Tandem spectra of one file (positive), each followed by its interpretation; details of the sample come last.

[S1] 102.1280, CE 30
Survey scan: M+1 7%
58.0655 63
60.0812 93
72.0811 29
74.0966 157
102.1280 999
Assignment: Ion formula C6H16N+; adduct and structure open. Class: Organonitrogen compounds. Retention time: 12.0 min.
Peak formulas, by exact mass: 58.0655 C3H8N+ (loss of C3H8) | 60.0812 C3H10N+ (loss of C3H6) | 72.0811 C4H10N+ (loss of C2H6) | 74.0966 C4H12N+ (loss of C2H4) | 102.1280 precursor

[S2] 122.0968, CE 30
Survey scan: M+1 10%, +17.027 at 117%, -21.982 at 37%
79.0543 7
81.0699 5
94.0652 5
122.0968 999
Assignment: Ion formula C8H12N+; adduct and structure open. Retention time: 12.2 min.
Peak formulas, by exact mass: 79.0543 C6H7+ (loss of C2H5N) | 81.0699 C6H9+ (loss of C2H3N) | 94.0652 C6H8N+ (loss of C2H4) | 122.0968 precursor

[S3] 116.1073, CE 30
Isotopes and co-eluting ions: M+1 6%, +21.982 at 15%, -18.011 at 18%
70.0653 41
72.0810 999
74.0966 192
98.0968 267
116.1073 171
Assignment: Ion formula C6H14NO+; adduct and structure open. Retention time: 12.2 min.
Peak formulas, by exact mass: 70.0653 C4H8N+ (loss of C2H6O) | 72.0810 C4H10N+ (loss of C2H4O) | 74.0966 C4H12N+ (loss of C2H2O) | 98.0968 C6H12N+ (loss of H2O) | 116.1073 precursor

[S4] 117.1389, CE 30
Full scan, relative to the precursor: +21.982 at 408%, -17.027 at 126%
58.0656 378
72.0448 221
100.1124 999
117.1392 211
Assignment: Likely formula C6H16N2 ([M+H]+, ion C6H17N2+). Class: Organonitrogen compounds. Retention time: 12.2 min.
Peak formulas, by exact mass: 58.0656 C3H8N+ (loss of C3H9N) | 100.1124 C6H14N+ (loss of NH3) | 117.1392 precursor

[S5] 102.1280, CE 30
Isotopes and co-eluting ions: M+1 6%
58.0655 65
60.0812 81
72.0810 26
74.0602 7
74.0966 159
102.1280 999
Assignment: Ion formula C6H16N+; adduct and structure open. Class: Organonitrogen compounds. Retention time: 12.2 min.
Peak formulas, by exact mass: 58.0655 C3H8N+ (loss of C3H8) | 60.0812 C3H10N+ (loss of C3H6) | 72.0810 C4H10N+ (loss of C2H6) | 74.0966 C4H12N+ (loss of C2H4) | 102.1280 precursor

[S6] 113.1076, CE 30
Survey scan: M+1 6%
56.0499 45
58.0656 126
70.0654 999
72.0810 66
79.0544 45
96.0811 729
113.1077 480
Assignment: Ion formula C6H13N2+; adduct and structure open. Retention time: 12.2 min.
Peak formulas, by exact mass: 56.0499 C3H6N+ (loss of C3H7N) | 58.0656 C3H8N+ (loss of C3H5N) | 70.0654 C4H8N+ (loss of C2H5N) | 72.0810 C4H10N+ (loss of C2H3N) | 96.0811 C6H10N+ (loss of NH3) | 113.1077 precursor

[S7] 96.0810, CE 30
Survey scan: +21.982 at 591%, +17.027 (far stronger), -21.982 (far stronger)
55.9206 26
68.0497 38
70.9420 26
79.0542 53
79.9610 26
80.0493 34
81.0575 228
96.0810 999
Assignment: Ion formula C6H10N+; adduct and structure open. Retention time: 12.2 min.
Peak formulas, by exact mass: 68.0497 C4H6N+ (loss of C2H4) | 79.0542 C6H7+ (loss of NH3) | 80.0493 C5H6N+ (loss of CH4) | 96.0810 precursor

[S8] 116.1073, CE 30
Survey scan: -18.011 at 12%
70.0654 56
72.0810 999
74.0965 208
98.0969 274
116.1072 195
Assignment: Ion formula C6H14NO+; adduct and structure open. Retention time: 12.1 min.
Peak formulas, by exact mass: 70.0654 C4H8N+ (loss of C2H6O) | 72.0810 C4H10N+ (loss of C2H4O) | 74.0965 C4H12N+ (loss of C2H2O) | 98.0969 C6H12N+ (loss of H2O) | 116.1072 precursor

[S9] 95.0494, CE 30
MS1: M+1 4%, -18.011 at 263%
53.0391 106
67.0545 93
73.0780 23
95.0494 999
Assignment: Ion formula C6H7O+; adduct and structure open. Retention time: 12.1 min.
Peak formulas, by exact mass: 53.0391 C4H5+ (loss of C2H2O) | 67.0545 C5H7+ (loss of CO) | 95.0494 precursor
Candidates, with the chance of each: 2-ethynylbut-3-enal, C#CC(C=C)C=O as [M+H]+ (0.06) | 5-Methylfurfuryl alcohol, Cc1ccc(CO)o1 as [M+H-H2O]+ (0.04) | not listed (0.90)

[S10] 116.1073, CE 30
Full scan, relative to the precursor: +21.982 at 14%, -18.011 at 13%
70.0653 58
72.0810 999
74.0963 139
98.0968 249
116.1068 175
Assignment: Ion formula C6H14NO+; adduct and structure open. Retention time: 12.1 min.
Peak formulas, by exact mass: 70.0653 C4H8N+ (loss of C2H6O) | 72.0810 C4H10N+ (loss of C2H4O) | 74.0963 C4H12N+ (loss of C2H2O) | 98.0968 C6H12N+ (loss of H2O) | 116.1068 precursor

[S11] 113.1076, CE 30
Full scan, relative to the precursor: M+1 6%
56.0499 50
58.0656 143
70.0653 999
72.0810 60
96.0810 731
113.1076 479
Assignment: Ion formula C6H13N2+; adduct and structure open. Retention time: 12.0 min.
Peak formulas, by exact mass: 56.0499 C3H6N+ (loss of C3H7N) | 58.0656 C3H8N+ (loss of C3H5N) | 70.0653 C4H8N+ (loss of C2H5N) | 72.0810 C4H10N+ (loss of C2H3N) | 96.0810 C6H10N+ (loss of NH3) | 113.1076 precursor

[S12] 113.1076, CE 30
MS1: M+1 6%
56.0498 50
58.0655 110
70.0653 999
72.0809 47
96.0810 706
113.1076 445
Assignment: Ion formula C6H13N2+; adduct and structure open. Retention time: 12.1 min.
Peak formulas, by exact mass: 56.0498 C3H6N+ (loss of C3H7N) | 58.0655 C3H8N+ (loss of C3H5N) | 70.0653 C4H8N+ (loss of C2H5N) | 72.0809 C4H10N+ (loss of C2H3N) | 96.0810 C6H10N+ (loss of NH3) | 113.1076 precursor

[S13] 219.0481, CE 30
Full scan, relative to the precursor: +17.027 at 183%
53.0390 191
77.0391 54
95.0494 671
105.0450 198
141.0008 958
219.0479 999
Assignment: Ion formula C12H11O2S+; adduct and structure open. Class: Benzene and substituted derivatives. Retention time: 12.1 min.
Peak formulas, by exact mass: 53.0390 C4H5+ | 77.0391 C6H5+ | 95.0494 C6H7O+ | 141.0008 C6H5O2S+ (loss of C6H6) | 219.0479 precursor

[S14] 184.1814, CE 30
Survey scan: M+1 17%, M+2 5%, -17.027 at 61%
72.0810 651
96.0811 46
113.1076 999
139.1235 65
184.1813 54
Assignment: Ion formula C10H22N3+; adduct and structure open. Retention time: 12.0 min.
Peak formulas, by exact mass: 72.0810 C4H10N+ | 96.0811 C6H10N+ (loss of C4H12N2) | 113.1076 C6H13N2+ (loss of C4H9N) | 139.1235 C8H15N2+ (loss of C2H7N) | 184.1813 precursor

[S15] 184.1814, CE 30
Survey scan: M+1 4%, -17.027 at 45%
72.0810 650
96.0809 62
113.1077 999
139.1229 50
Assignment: Ion formula C10H22N3+; adduct and structure open. Retention time: 12.1 min.
Peak formulas, by exact mass: 72.0810 C4H10N+ | 96.0809 C6H10N+ (loss of C4H12N2) | 113.1077 C6H13N2+ (loss of C4H9N) | 139.1229 C8H15N2+ (loss of C2H7N)

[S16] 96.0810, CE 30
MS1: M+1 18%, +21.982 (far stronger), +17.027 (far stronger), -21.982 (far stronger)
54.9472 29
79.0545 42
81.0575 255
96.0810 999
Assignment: Likely formula C6H9N ([M+H]+, ion C6H10N+). Retention time: 12.1 min.
Peak formulas, by exact mass: 79.0545 C6H7+ (loss of NH3) | 96.0810 precursor
Candidates for C6H9N [M+H]+, with the chance of each: 2,5-Dimethyl-1H-pyrrole, Cc1ccc(C)[nH]1 (0.37) | 2,4-dimethyl-1H-pyrrole, Cc1c[nH]c(C)c1 (0.07) | not listed (0.56)

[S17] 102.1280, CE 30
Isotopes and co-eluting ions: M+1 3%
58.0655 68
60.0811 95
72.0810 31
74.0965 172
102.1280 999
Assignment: Ion formula C6H16N+; adduct and structure open. Class: Organonitrogen compounds. Retention time: 12.1 min.
Peak formulas, by exact mass: 58.0655 C3H8N+ (loss of C3H8) | 60.0811 C3H10N+ (loss of C3H6) | 72.0810 C4H10N+ (loss of C2H6) | 74.0965 C4H12N+ (loss of C2H4) | 102.1280 precursor

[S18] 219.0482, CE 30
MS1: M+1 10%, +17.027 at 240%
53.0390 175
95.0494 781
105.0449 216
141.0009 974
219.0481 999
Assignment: Ion formula C12H11O2S+; adduct and structure open. Class: Benzene and substituted derivatives. Retention time: 12.1 min.
Peak formulas, by exact mass: 53.0390 C4H5+ | 95.0494 C6H7O+ | 141.0009 C6H5O2S+ (loss of C6H6) | 219.0481 precursor

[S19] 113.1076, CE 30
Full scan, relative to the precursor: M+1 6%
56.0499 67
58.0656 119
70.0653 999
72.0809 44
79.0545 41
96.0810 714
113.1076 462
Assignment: Ion formula C6H13N2+; adduct and structure open. Retention time: 12.1 min.
Peak formulas, by exact mass: 56.0499 C3H6N+ (loss of C3H7N) | 58.0656 C3H8N+ (loss of C3H5N) | 70.0653 C4H8N+ (loss of C2H5N) | 72.0809 C4H10N+ (loss of C2H3N) | 96.0810 C6H10N+ (loss of NH3) | 113.1076 precursor

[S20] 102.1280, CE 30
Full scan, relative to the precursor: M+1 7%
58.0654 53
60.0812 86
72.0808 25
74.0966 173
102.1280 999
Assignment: Likely formula C6H15N ([M+H]+, ion C6H16N+). Class: Organonitrogen compounds. Retention time: 12.1 min.
Peak formulas, by exact mass: 58.0654 C3H8N+ (loss of C3H8) | 60.0812 C3H10N+ (loss of C3H6) | 72.0808 C4H10N+ (loss of C2H6) | 74.0966 C4H12N+ (loss of C2H4) | 102.1280 precursor
Candidates for C6H15N [M+H]+, with the chance of each: Dipropylamine, CCCNCCC (0.39) | Triethylamine, CCN(CC)CC (0.07) | not listed (0.54)

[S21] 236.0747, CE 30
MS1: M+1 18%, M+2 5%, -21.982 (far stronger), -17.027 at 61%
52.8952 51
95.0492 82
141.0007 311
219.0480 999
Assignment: [M+NH4]+ of C12H10O2S: Diphenylsulfone, O=S(=O)(c1ccccc1)c1ccccc1. Class: Benzene and substituted derivatives. Retention time: 12.0 min.
Peak formulas, by exact mass: 95.0492 C6H7O+ | 141.0007 C6H5O2S+ (loss of C6H9N) | 219.0480 C12H11O2S+ (loss of NH3)
Candidates for C12H10O2S [M+NH4]+, with the chance of each: Diphenylsulfone, O=S(=O)(c1ccccc1)c1ccccc1 (0.95) | not listed (0.05)

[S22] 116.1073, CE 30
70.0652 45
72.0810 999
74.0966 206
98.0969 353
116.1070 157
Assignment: Ion formula C6H14NO+; adduct and structure open. Retention time: 12.2 min.
Peak formulas, by exact mass: 70.0652 C4H8N+ (loss of C2H6O) | 72.0810 C4H10N+ (loss of C2H4O) | 74.0966 C4H12N+ (loss of C2H2O) | 98.0969 C6H12N+ (loss of H2O) | 116.1070 precursor

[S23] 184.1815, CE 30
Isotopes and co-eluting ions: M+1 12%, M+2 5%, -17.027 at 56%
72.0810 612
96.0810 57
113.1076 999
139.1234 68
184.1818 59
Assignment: Ion formula C10H22N3+; adduct and structure open. Retention time: 12.2 min.
Peak formulas, by exact mass: 72.0810 C4H10N+ | 96.0810 C6H10N+ (loss of C4H12N2) | 113.1076 C6H13N2+ (loss of C4H9N) | 139.1234 C8H15N2+ (loss of C2H7N) | 184.1818 precursor

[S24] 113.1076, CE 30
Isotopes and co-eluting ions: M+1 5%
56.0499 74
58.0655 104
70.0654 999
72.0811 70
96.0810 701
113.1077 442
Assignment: Ion formula C6H13N2+; adduct and structure open. Retention time: 12.2 min.
Peak formulas, by exact mass: 56.0499 C3H6N+ (loss of C3H7N) | 58.0655 C3H8N+ (loss of C3H5N) | 70.0654 C4H8N+ (loss of C2H5N) | 72.0811 C4H10N+ (loss of C2H3N) | 96.0810 C6H10N+ (loss of NH3) | 113.1077 precursor

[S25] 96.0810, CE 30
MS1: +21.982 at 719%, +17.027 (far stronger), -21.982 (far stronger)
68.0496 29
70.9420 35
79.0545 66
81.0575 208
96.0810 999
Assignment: Likely formula C6H9N ([M+H]+, ion C6H10N+). Retention time: 12.2 min.
Peak formulas, by exact mass: 68.0496 C4H6N+ (loss of C2H4) | 79.0545 C6H7+ (loss of NH3) | 96.0810 precursor
Candidates for C6H9N [M+H]+, with the chance of each: 2,5-Dimethyl-1H-pyrrole, Cc1ccc(C)[nH]1 (0.47) | 2,4-dimethyl-1H-pyrrole, Cc1c[nH]c(C)c1 (0.08) | 2,3-dimethyl-1H-pyrrole, Cc1cc[nH]c1C (0.03) | not listed (0.42)

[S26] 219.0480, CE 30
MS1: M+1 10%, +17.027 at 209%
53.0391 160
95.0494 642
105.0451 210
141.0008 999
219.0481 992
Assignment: Ion formula C12H11O2S+; adduct and structure open. Class: Benzene and substituted derivatives. Retention time: 12.0 min.
Peak formulas, by exact mass: 53.0391 C4H5+ | 95.0494 C6H7O+ | 141.0008 C6H5O2S+ (loss of C6H6) | 219.0481 precursor

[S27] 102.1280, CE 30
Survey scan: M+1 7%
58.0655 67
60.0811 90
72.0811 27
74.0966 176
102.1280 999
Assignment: Ion formula C6H16N+; adduct and structure open. Class: Organonitrogen compounds. Retention time: 12.2 min.
Peak formulas, by exact mass: 58.0655 C3H8N+ (loss of C3H8) | 60.0811 C3H10N+ (loss of C3H6) | 72.0811 C4H10N+ (loss of C2H6) | 74.0966 C4H12N+ (loss of C2H4) | 102.1280 precursor

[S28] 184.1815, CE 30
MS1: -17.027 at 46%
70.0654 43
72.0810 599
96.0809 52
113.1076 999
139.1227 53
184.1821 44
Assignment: Ion formula C10H22N3+; adduct and structure open. Retention time: 12.3 min.
Peak formulas, by exact mass: 70.0654 C4H8N+ | 72.0810 C4H10N+ | 96.0809 C6H10N+ (loss of C4H12N2) | 113.1076 C6H13N2+ (loss of C4H9N) | 139.1227 C8H15N2+ (loss of C2H7N) | 184.1821 precursor

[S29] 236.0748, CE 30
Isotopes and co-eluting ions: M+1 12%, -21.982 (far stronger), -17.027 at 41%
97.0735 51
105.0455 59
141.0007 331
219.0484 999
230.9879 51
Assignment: Diphenylsulfone, O=S(=O)(c1ccccc1)c1ccccc1 or a close isomer (C12H10O2S, [M+NH4]+). Class: Benzene and substituted derivatives. Retention time: 12.2 min.
Peak formulas, by exact mass: 141.0007 C6H5O2S+ (loss of C6H9N) | 219.0484 C12H11O2S+ (loss of NH3)
Candidates for C12H10O2S [M+NH4]+, with the chance of each: Diphenylsulfone, O=S(=O)(c1ccccc1)c1ccccc1 (0.48) | not listed (0.52)

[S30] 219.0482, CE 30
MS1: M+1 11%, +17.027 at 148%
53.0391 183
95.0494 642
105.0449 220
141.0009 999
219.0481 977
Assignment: Likely formula C12H10O2S ([M+H]+, ion C12H11O2S+). Class: Benzene and substituted derivatives. Retention time: 12.2 min.
Peak formulas, by exact mass: 53.0391 C4H5+ | 95.0494 C6H7O+ | 141.0009 C6H5O2S+ (loss of C6H6) | 219.0481 precursor
Candidates for C12H10O2S [M+H]+, with the chance of each: Diphenylsulfone, O=S(=O)(c1ccccc1)c1ccccc1 (0.47) | not listed (0.53)

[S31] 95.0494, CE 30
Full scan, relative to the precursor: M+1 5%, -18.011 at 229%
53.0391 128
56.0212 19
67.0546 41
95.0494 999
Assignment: Ion formula C6H7O+; adduct and structure open. Retention time: 12.0 min.
Peak formulas, by exact mass: 53.0391 C4H5+ (loss of C2H2O) | 67.0546 C5H7+ (loss of CO) | 95.0494 precursor

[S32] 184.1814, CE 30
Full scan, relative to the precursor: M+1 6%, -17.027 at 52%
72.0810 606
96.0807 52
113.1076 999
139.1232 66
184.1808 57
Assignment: Ion formula C10H22N3+; adduct and structure open. Retention time: 12.1 min.
Peak formulas, by exact mass: 72.0810 C4H10N+ | 96.0807 C6H10N+ (loss of C4H12N2) | 113.1076 C6H13N2+ (loss of C4H9N) | 139.1232 C8H15N2+ (loss of C2H7N) | 184.1808 precursor

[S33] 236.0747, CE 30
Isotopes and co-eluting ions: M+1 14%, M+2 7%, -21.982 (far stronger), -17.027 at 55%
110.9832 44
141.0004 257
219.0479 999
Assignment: Ion formula C12H14NO2S+; adduct and structure open. Retention time: 12.1 min.
Peak formulas, by exact mass: 141.0004 C6H5O2S+ (loss of C6H9N) | 219.0479 C12H11O2S+ (loss of NH3)

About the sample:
Organism: Homo sapiens
Instrument: Thermo Q Exactive Plus Orbitrap
Study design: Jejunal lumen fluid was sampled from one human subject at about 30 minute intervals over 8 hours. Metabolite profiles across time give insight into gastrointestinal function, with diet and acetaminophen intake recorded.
Run details: method: HILIC, positive mode; material: jejunum lumen supernatant; time: time point 11; factor: Time point 11
Study: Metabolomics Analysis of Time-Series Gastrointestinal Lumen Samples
